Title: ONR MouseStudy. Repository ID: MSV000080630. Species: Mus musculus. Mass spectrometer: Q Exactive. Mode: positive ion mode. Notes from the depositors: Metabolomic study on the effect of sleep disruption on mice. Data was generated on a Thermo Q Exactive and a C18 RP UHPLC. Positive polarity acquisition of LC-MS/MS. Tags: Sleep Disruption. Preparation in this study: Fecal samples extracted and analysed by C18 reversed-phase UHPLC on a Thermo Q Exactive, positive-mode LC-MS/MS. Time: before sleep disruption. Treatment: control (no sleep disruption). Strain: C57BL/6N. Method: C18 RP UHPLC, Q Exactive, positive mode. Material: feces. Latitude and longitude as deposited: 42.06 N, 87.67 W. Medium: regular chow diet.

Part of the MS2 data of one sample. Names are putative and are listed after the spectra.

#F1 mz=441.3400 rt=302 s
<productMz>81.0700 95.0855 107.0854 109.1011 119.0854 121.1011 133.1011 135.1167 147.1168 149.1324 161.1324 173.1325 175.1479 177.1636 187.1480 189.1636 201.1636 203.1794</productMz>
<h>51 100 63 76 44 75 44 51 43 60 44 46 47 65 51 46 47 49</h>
<assignment>"C6H9+" "C7H11+" "C8H11+" "C8H13+" "C9H11+" "" "" "C10H15+" "C11H15+" "C11H17+" "C12H17+" "C13H17+" "C13H19+" "C13H21+" "C14H19+" "C14H21+" "C15H21+" "C15H23+"</assignment>
#F2 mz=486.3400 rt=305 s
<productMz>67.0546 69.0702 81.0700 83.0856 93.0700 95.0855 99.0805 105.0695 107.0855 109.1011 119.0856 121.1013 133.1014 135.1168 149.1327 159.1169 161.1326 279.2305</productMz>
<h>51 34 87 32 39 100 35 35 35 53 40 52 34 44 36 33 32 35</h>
<assignment>"C5H7+" "C5H9+" "C6H9+" "C6H11+" "C7H9+" "C7H11+" "C6H11O+" "C8H9+" "C8H11+" "C8H13+" "C9H11+" "" "" "C10H15+" "C11H17+" "C12H15+" "C12H17+" "C18H31O2+"</assignment>
#F3 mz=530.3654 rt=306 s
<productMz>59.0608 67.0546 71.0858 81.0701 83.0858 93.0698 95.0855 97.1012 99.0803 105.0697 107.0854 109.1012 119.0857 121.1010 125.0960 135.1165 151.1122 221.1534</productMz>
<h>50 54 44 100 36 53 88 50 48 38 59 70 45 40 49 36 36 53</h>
<assignment>"" "C5H7+" "C5H11+" "C6H9+" "C6H11+" "C7H9+" "C7H11+" "C7H13+" "C6H11O+" "C8H9+" "C8H11+" "C8H13+" "C9H11+" "" "C8H13O+" "C10H15+" "C10H15O+" "C14H21O2+"</assignment>

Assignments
F1 (441.3400): Ion formula C29H45O3+; adduct and structure open.
F2 (486.3400): Ion C26H48NO7+, likely [M+NH4]+ of C26H44O7; structure open.
F3 (530.3654): Tentative composition C28H52NO8+.
